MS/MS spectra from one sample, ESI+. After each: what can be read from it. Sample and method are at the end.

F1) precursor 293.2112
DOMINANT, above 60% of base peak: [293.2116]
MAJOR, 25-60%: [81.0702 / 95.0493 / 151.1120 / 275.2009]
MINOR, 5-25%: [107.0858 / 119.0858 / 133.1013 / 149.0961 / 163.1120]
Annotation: Ion formula C18H29O3+; adduct and structure open. Estimated probability 1.00. RT 7.9 min.
Assigned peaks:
  81.0702 C6H9+
  95.0493 C6H7O+
  107.0858 C8H11+
  119.0858 C9H11+
  133.1013 C10H13+
  149.0961 C10H13O+
  151.1120 C10H15O+
  163.1120 C11H15O+
  275.2009 C18H27O2+
  293.2116 precursor

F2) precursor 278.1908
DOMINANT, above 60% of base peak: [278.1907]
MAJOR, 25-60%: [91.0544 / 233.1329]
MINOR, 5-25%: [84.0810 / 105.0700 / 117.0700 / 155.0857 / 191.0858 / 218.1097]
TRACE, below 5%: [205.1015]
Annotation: C20H23N, seen as [M+H]+. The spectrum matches Amitriptyline, CN(C)CCC=C1c2ccccc2CCc2ccccc21 (MSI level 2). Compound class: Dibenzocycloheptenes. RT 8.0 min.
Assigned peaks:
  84.0810 C5H10N+
  91.0544 C7H7+ benzyl/tropylium
  105.0700 C8H9+
  117.0700 C9H9+
  155.0857 C12H11+
  191.0858 C15H11+
  205.1015 C16H13+ (piece *C=C1c2ccccc2CCc2ccccc21)
  218.1097 C17H14+•
  233.1329 C18H17+
  278.1907 precursor

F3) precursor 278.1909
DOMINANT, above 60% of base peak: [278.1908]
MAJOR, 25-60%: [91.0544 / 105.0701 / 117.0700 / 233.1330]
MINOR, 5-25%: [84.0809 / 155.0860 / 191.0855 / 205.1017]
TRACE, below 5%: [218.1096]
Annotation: [M+H]+ of Amitriptyline (C20H23N); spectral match. CN(C)CCC=C1c2ccccc2CCc2ccccc21. Class: Benzenoids > Dibenzocycloheptenes. RT 8.1 min.
Assigned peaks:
  84.0809 C5H10N+
  91.0544 C7H7+ benzyl/tropylium
  105.0701 C8H9+
  117.0700 C9H9+
  155.0860 C12H11+
  191.0855 C15H11+
  205.1017 C16H13+ (piece *C=C1c2ccccc2CCc2ccccc21)
  218.1096 C17H14+•
  233.1330 C18H17+
  278.1908 precursor

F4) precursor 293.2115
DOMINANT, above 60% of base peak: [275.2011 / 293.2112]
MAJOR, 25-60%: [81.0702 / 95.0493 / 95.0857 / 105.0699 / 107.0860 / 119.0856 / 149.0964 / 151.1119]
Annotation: Ion formula C18H29O3+; adduct and structure open. Class: Fatty Acyls. Estimated probability 1.00. RT 8.1 min.
Assigned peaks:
  81.0702 C6H9+
  95.0493 C6H7O+
  95.0857 C7H11+
  105.0699 C8H9+
  107.0860 C8H11+
  119.0856 C9H11+
  149.0964 C10H13O+
  151.1119 C10H15O+
  275.2011 C18H27O2+
  293.2112 precursor

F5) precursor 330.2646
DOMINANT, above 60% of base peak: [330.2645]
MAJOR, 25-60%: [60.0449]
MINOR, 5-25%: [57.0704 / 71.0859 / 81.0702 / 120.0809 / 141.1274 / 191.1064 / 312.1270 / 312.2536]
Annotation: Ion C18H36NO4+, likely [M+H]+ of C18H35NO4; structure open. Estimated probability 0.83. RT 8.1 min.
Assigned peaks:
  57.0704 C4H9+
  60.0449 C2H6NO+
  71.0859 C5H11+
  81.0702 C6H9+
  120.0809 C8H10N+
  141.1274 C9H17O+
  312.2536 C18H34NO3+
  330.2645 precursor

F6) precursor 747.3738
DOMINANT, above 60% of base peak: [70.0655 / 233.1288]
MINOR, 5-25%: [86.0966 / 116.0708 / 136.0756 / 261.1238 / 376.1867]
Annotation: Ion formula C39H51N6O9+; adduct and structure open. Estimated probability 0.98. RT 8.1 min.
Assigned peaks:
  70.0655 C4H8N+
  86.0966 C5H12N+
  116.0708 C5H10NO2+
  136.0756 C8H10NO+
  233.1288 C13H17N2O2+
  261.1238 C14H17N2O3+
  376.1867 C19H26N3O5+

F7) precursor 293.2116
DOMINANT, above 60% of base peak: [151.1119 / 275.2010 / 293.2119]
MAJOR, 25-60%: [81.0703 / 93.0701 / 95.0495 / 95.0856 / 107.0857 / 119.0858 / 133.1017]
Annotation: Ion formula C18H29O3+; adduct and structure open. Class: Fatty Acyls. Estimated probability 1.00. RT 8.2 min.
Assigned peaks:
  81.0703 C6H9+
  93.0701 C7H9+
  95.0495 C6H7O+
  95.0856 C7H11+
  107.0857 C8H11+
  119.0858 C9H11+
  133.1017 C10H13+
  151.1119 C10H15O+
  275.2010 C18H27O2+
  293.2119 precursor

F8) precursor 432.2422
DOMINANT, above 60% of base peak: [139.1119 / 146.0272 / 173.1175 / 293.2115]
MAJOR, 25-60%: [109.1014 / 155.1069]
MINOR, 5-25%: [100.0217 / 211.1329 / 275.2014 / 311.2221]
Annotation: Tentative composition C21H38NO6S+. Another ion of the same compound would help confirm this. Estimated probability 0.85. RT 8.2 min.
Assigned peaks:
  100.0217 C4H6NS+
  109.1014 C8H13+
  139.1119 C9H15O+
  146.0272 C5H8NO2S+
  155.1069 C9H15O2+
  173.1175 C9H17O3+
  211.1329 C12H19O3+
  275.2014 C18H27O2+
  293.2115 C18H29O3+
  311.2221 C18H31O4+

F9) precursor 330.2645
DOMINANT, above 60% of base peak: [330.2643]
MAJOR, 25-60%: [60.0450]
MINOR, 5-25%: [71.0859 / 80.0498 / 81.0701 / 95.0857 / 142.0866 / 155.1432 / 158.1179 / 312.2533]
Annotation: Ion C18H36NO4+, likely [M+H]+ of C18H35NO4; structure open. Estimated probability 0.89. RT 8.3 min.
Assigned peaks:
  60.0450 C2H6NO+
  71.0859 C5H11+
  80.0498 C5H6N+
  81.0701 C6H9+
  95.0857 C7H11+
  142.0866 C7H12NO2+
  155.1432 C10H19O+
  158.1179 C8H16NO2+
  312.2533 C18H34NO3+
  330.2643 precursor

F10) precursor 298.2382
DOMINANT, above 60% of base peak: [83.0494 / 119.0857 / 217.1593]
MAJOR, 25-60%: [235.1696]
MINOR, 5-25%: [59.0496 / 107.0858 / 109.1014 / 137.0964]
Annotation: Ion C17H32NO3+, likely [M+NH4]+ of C17H28O3; structure open. Estimated probability 0.72. RT 8.3 min.
Assigned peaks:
  59.0496 C3H7O+
  83.0494 C5H7O+
  107.0858 C8H11+
  109.1014 C8H13+
  119.0857 C9H11+
  137.0964 C9H13O+
  217.1593 C15H21O+
  235.1696 C15H23O2+

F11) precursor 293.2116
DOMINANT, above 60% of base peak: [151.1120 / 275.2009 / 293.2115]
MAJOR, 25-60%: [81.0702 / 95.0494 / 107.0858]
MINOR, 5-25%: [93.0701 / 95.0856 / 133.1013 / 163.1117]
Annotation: Ion formula C18H29O3+; adduct and structure open. Estimated probability 1.00. RT 8.3 min.
Assigned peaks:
  81.0702 C6H9+
  93.0701 C7H9+
  95.0494 C6H7O+
  95.0856 C7H11+
  107.0858 C8H11+
  133.1013 C10H13+
  151.1120 C10H15O+
  163.1117 C11H15O+
  275.2009 C18H27O2+
  293.2115 precursor

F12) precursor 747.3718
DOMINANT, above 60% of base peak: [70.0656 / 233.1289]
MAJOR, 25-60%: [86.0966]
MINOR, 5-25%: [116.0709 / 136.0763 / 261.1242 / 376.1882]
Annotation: Ion C39H51N6O9+, likely [M+H]+ of C39H50N6O9; structure open. Class: Polypeptides. Estimated probability 0.97. RT 8.3 min.
Assigned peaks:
  70.0656 C4H8N+
  86.0966 C5H12N+
  116.0709 C5H10NO2+
  136.0763 C8H10NO+
  233.1289 C13H17N2O2+
  261.1242 C14H17N2O3+
  376.1882 C19H26N3O5+
Ranked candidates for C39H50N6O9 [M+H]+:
  10% CC(C)CC(NC(=O)C(Cc1ccccc1)NC(=O)C1CCC(=O)N1)C(=O)N1CCCC1C(=O)NC(Cc1ccc(O)cc1)C(=O)N1CCCC1C(=O)O (in silico)
  90% not listed

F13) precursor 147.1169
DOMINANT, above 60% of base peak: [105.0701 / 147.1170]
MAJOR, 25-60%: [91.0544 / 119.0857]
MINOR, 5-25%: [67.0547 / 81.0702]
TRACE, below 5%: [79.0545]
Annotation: Ion formula C11H15+; adduct and structure open. Estimated probability 1.00. RT 8.4 min.
Assigned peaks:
  67.0547 C5H7+
  79.0545 C6H7+
  81.0702 C6H9+
  91.0544 C7H7+
  105.0701 C8H9+
  119.0857 C9H11+
  147.1170 precursor

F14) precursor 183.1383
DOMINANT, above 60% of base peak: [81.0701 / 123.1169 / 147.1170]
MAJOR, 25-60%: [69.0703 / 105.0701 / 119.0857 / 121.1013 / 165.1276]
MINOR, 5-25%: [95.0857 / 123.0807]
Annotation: Ion formula C11H19O2+; adduct and structure open. Estimated probability 1.00. RT 8.4 min.
Assigned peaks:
  69.0703 C5H9+
  81.0701 C6H9+
  95.0857 C7H11+
  105.0701 C8H9+
  119.0857 C9H11+
  121.1013 C9H13+
  123.0807 C8H11O+
  123.1169 C9H15+
  147.1170 C11H15+
  165.1276 C11H17O+

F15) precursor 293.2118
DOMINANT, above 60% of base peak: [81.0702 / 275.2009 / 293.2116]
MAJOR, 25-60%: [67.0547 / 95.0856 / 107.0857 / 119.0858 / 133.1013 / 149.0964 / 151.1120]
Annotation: Ion formula C18H29O3+; adduct and structure open. Class: Fatty Acyls. Estimated probability 1.00. RT 8.4 min.
Assigned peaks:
  67.0547 C5H7+
  81.0702 C6H9+
  95.0856 C7H11+
  107.0857 C8H11+
  119.0858 C9H11+
  133.1013 C10H13+
  149.0964 C10H13O+
  151.1120 C10H15O+
  275.2009 C18H27O2+
  293.2116 precursor

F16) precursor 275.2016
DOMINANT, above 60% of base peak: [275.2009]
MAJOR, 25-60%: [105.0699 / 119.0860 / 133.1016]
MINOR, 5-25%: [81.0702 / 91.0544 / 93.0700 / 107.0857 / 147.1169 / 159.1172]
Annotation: Ion formula C18H27O2+; adduct and structure open. Estimated probability 1.00. RT 8.4 min.
Assigned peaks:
  81.0702 C6H9+
  91.0544 C7H7+
  93.0700 C7H9+
  105.0699 C8H9+
  107.0857 C8H11+
  119.0860 C9H11+
  133.1016 C10H13+
  147.1169 C11H15+
  159.1172 C12H15+
  275.2009 precursor

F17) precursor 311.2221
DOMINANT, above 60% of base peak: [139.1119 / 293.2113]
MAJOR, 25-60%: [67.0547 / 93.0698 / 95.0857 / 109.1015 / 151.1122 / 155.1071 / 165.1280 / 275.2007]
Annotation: Ion formula C18H31O4+; adduct and structure open. Estimated probability 1.00. RT 8.4 min.
Assigned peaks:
  67.0547 C5H7+
  93.0698 C7H9+
  95.0857 C7H11+
  109.1015 C8H13+
  139.1119 C9H15O+
  151.1122 C10H15O+
  155.1071 C9H15O2+
  165.1280 C11H17O+
  275.2007 C18H27O2+
  293.2113 C18H29O3+

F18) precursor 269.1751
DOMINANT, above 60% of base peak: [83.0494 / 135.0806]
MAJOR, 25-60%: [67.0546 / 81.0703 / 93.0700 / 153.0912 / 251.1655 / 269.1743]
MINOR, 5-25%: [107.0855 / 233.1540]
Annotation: Ion formula C15H25O4+; adduct and structure open. Estimated probability 0.99. RT 8.5 min.
Assigned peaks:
  67.0546 C5H7+
  81.0703 C6H9+
  83.0494 C5H7O+
  93.0700 C7H9+
  107.0855 C8H11+
  135.0806 C9H11O+
  153.0912 C9H13O2+
  233.1540 C15H21O2+
  251.1655 C15H23O3+
  269.1743 precursor

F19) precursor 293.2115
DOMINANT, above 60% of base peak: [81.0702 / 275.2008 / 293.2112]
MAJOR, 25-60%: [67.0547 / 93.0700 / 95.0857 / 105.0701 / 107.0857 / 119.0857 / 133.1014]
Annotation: Ion formula C18H29O3+; adduct and structure open. Class: Fatty Acyls. Estimated probability 1.00. RT 8.5 min.
Assigned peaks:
  67.0547 C5H7+
  81.0702 C6H9+
  93.0700 C7H9+
  95.0857 C7H11+
  105.0701 C8H9+
  107.0857 C8H11+
  119.0857 C9H11+
  133.1014 C10H13+
  275.2008 C18H27O2+
  293.2112 precursor

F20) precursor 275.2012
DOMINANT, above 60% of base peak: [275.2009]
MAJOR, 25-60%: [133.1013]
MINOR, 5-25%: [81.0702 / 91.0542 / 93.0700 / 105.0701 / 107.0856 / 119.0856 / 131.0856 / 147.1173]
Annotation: Ion formula C18H27O2+; adduct and structure open. Class: Fatty Acyls. Estimated probability 1.00. RT 8.5 min.
Assigned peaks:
  81.0702 C6H9+
  91.0542 C7H7+
  93.0700 C7H9+
  105.0701 C8H9+
  107.0856 C8H11+
  119.0856 C9H11+
  131.0856 C10H11+
  133.1013 C10H13+
  147.1173 C11H15+
  275.2009 precursor

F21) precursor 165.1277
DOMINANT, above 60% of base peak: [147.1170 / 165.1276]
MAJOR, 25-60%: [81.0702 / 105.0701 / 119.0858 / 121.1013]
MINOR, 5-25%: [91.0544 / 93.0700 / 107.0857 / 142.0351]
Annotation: Ion formula C11H17O+; adduct and structure open. Class: Organooxygen compounds. Estimated probability 1.00. RT 8.5 min.
Assigned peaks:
  81.0702 C6H9+
  91.0544 C7H7+
  93.0700 C7H9+
  105.0701 C8H9+
  107.0857 C8H11+
  119.0858 C9H11+
  121.1013 C9H13+
  147.1170 C11H15+
  165.1276 precursor

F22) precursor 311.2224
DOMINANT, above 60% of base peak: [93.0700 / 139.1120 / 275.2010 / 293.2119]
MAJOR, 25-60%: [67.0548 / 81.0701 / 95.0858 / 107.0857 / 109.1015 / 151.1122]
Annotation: Ion formula C18H31O4+; adduct and structure open. Estimated probability 1.00. RT 8.5 min.
Assigned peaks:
  67.0548 C5H7+
  81.0701 C6H9+
  93.0700 C7H9+
  95.0858 C7H11+
  107.0857 C8H11+
  109.1015 C8H13+
  139.1120 C9H15O+
  151.1122 C10H15O+
  275.2010 C18H27O2+
  293.2119 C18H29O3+

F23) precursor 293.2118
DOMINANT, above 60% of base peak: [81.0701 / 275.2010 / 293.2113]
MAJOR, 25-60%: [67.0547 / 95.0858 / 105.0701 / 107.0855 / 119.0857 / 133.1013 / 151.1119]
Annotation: Ion formula C18H29O3+; adduct and structure open. Class: Fatty Acyls. Estimated probability 1.00. RT 8.6 min.
Assigned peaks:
  67.0547 C5H7+
  81.0701 C6H9+
  95.0858 C7H11+
  105.0701 C8H9+
  107.0855 C8H11+
  119.0857 C9H11+
  133.1013 C10H13+
  151.1119 C10H15O+
  275.2010 C18H27O2+
  293.2113 precursor

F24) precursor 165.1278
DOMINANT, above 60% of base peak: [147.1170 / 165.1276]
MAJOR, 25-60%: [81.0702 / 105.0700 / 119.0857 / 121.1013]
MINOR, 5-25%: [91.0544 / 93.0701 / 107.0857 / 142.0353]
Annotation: Ion formula C11H17O+; adduct and structure open. Estimated probability 1.00. RT 8.6 min.
Assigned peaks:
  81.0702 C6H9+
  91.0544 C7H7+
  93.0701 C7H9+
  105.0700 C8H9+
  107.0857 C8H11+
  119.0857 C9H11+
  121.1013 C9H13+
  147.1170 C11H15+
  165.1276 precursor

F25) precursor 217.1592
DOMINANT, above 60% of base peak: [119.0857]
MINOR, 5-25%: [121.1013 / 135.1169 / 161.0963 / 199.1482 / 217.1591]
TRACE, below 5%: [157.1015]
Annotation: Ion formula C15H21O+; adduct and structure open. Class: Prenol lipids. Estimated probability 1.00. RT 8.6 min.
Assigned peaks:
  119.0857 C9H11+
  121.1013 C9H13+
  135.1169 C10H15+
  157.1015 C12H13+
  161.0963 C11H13O+
  199.1482 C15H19+
  217.1591 precursor

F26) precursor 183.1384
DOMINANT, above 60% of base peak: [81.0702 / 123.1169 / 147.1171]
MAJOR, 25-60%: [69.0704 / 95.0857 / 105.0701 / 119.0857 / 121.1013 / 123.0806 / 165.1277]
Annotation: Ion formula C11H19O2+; adduct and structure open. Estimated probability 1.00. RT 8.6 min.
Assigned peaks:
  69.0704 C5H9+
  81.0702 C6H9+
  95.0857 C7H11+
  105.0701 C8H9+
  119.0857 C9H11+
  121.1013 C9H13+
  123.0806 C8H11O+
  123.1169 C9H15+
  147.1171 C11H15+
  165.1277 C11H17O+

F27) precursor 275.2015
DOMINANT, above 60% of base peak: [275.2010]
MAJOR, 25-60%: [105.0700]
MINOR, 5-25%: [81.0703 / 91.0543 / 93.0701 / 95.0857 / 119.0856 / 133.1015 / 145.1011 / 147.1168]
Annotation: Ion formula C18H27O2+; adduct and structure open. Class: Fatty Acyls. Possibly formed in the source. Estimated probability 1.00. RT 8.6 min.
Assigned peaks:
  81.0703 C6H9+
  91.0543 C7H7+
  93.0701 C7H9+
  95.0857 C7H11+
  105.0700 C8H9+
  119.0856 C9H11+
  133.1015 C10H13+
  145.1011 C11H13+
  147.1168 C11H15+
  275.2010 precursor

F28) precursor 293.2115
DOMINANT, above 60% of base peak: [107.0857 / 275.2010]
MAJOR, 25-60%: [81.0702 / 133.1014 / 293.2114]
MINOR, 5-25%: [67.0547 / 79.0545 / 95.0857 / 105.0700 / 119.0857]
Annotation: Ion formula C18H29O3+; adduct and structure open. Class: Fatty Acyls. Estimated probability 1.00. RT 8.6 min.
Assigned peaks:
  67.0547 C5H7+
  79.0545 C6H7+
  81.0702 C6H9+
  95.0857 C7H11+
  105.0700 C8H9+
  107.0857 C8H11+
  119.0857 C9H11+
  133.1014 C10H13+
  275.2010 C18H27O2+
  293.2114 precursor

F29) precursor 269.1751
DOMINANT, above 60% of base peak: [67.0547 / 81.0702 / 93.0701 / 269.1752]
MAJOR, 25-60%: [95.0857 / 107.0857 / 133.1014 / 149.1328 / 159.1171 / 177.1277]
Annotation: Ion formula C15H25O4+; adduct and structure open. Estimated probability 1.00. RT 8.7 min.
Assigned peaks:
  67.0547 C5H7+
  81.0702 C6H9+
  93.0701 C7H9+
  95.0857 C7H11+
  107.0857 C8H11+
  133.1014 C10H13+
  149.1328 C11H17+
  159.1171 C12H15+
  177.1277 C12H17O+
  269.1752 precursor

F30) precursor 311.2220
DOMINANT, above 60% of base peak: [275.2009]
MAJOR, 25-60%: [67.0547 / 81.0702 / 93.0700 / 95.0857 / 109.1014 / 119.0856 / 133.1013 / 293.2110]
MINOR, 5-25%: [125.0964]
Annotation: Ion formula C18H31O4+; adduct and structure open. Estimated probability 1.00. RT 8.7 min.
Assigned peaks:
  67.0547 C5H7+
  81.0702 C6H9+
  93.0700 C7H9+
  95.0857 C7H11+
  109.1014 C8H13+
  119.0856 C9H11+
  125.0964 C8H13O+
  133.1013 C10H13+
  275.2009 C18H27O2+
  293.2110 C18H29O3+

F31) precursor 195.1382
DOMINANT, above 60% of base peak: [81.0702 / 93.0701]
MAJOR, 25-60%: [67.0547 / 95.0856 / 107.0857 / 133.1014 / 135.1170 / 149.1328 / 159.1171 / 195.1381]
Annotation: Ion formula C12H19O2+; adduct and structure open. Estimated probability 1.00. RT 8.7 min.
Assigned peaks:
  67.0547 C5H7+
  81.0702 C6H9+
  93.0701 C7H9+
  95.0856 C7H11+
  107.0857 C8H11+
  133.1014 C10H13+
  135.1170 C10H15+
  149.1328 C11H17+
  159.1171 C12H15+
  195.1381 precursor

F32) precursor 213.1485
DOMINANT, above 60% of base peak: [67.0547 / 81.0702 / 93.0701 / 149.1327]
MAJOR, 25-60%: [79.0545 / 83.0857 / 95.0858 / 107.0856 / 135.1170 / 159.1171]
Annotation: Ion formula C12H21O3+; adduct and structure open. Estimated probability 1.00. RT 8.7 min.
Assigned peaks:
  67.0547 C5H7+
  79.0545 C6H7+
  81.0702 C6H9+
  83.0857 C6H11+
  93.0701 C7H9+
  95.0858 C7H11+
  107.0856 C8H11+
  135.1170 C10H15+
  149.1327 C11H17+
  159.1171 C12H15+

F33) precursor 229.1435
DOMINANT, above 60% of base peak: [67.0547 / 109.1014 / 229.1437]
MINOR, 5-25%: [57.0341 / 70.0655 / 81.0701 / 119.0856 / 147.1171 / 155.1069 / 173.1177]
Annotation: Level 4: C12H20O4 | [M+H]+. RT 8.7 min.
Assigned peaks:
  57.0341 C3H5O+
  67.0547 C5H7+
  81.0701 C6H9+
  109.1014 C8H13+
  119.0856 C9H11+
  147.1171 C11H15+
  155.1069 C9H15O2+
  173.1177 C9H17O3+
  229.1437 precursor

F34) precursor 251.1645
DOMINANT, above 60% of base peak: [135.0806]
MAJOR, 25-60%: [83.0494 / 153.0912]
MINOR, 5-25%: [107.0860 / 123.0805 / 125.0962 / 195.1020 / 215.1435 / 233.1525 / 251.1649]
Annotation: Ion C15H23O3+, likely [M+H]+ of C15H22O3; structure open. Estimated probability 0.74. RT 8.7 min.
Assigned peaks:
  83.0494 C5H7O+
  107.0860 C8H11+
  123.0805 C8H11O+
  125.0962 C8H13O+
  135.0806 C9H11O+
  153.0912 C9H13O2+
  195.1020 C11H15O3+
  215.1435 C15H19O+
  251.1649 precursor
Ranked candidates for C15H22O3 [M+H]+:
  19% CC(C)=CC(=O)CC(C)C1CC2OOC1C=C2C
  81% not listed

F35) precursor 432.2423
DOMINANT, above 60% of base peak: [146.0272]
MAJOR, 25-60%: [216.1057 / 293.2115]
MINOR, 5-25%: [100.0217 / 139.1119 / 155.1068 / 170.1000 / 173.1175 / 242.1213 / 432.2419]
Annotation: Tentative composition C21H38NO6S+. Another ion of the same compound would help confirm this. Estimated probability 0.66. RT 8.7 min.
Assigned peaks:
  100.0217 C4H6NS+
  139.1119 C9H15O+
  146.0272 C5H8NO2S+
  155.1068 C9H15O2+
  170.1000 C9H16NS+
  173.1175 C9H17O3+
  216.1057 C10H18NO2S+
  242.1213 C12H20NO2S+
  293.2115 C18H29O3+
  432.2419 precursor

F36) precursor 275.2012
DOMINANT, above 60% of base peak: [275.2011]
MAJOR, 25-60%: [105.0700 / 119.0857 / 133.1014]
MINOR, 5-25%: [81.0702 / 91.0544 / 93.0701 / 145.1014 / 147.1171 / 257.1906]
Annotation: Ion formula C18H27O2+; adduct and structure open. Class: Fatty Acyls. Possibly formed in the source. Estimated probability 1.00. RT 8.7 min.
Assigned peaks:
  81.0702 C6H9+
  91.0544 C7H7+
  93.0701 C7H9+
  105.0700 C8H9+
  119.0857 C9H11+
  133.1014 C10H13+
  145.1014 C11H13+
  147.1171 C11H15+
  257.1906 C18H25O+
  275.2011 precursor

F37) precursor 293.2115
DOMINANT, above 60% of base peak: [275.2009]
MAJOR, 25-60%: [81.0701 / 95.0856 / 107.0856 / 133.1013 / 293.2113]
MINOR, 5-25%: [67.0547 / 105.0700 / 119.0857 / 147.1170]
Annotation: Ion formula C18H29O3+; adduct and structure open. Class: Fatty Acyls. Possibly formed in the source. Estimated probability 1.00. RT 8.7 min.
Assigned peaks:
  67.0547 C5H7+
  81.0701 C6H9+
  95.0856 C7H11+
  105.0700 C8H9+
  107.0856 C8H11+
  119.0857 C9H11+
  133.1013 C10H13+
  147.1170 C11H15+
  275.2009 C18H27O2+
  293.2113 precursor

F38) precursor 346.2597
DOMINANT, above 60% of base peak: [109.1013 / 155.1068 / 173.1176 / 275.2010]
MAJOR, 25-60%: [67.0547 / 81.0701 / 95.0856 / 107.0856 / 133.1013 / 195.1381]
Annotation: Ion C18H36NO5+, likely [M+NH4]+ of C18H32O5; structure open. Estimated probability 0.99. RT 8.7 min.
Assigned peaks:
  67.0547 C5H7+
  81.0701 C6H9+
  95.0856 C7H11+
  107.0856 C8H11+
  109.1013 C8H13+
  133.1013 C10H13+
  155.1068 C9H15O2+
  173.1176 C9H17O3+
  275.2010 C18H27O2+

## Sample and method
Source given for the study: 818|Bacteroides thetaiotaomicron
MS platform: Q Exactive
Extract: C18 SPE, methanol-water (1:1)
Medium: PSB
Treatment: Pickles extract
Method: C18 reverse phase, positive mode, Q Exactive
Time: 72 h
Dataset: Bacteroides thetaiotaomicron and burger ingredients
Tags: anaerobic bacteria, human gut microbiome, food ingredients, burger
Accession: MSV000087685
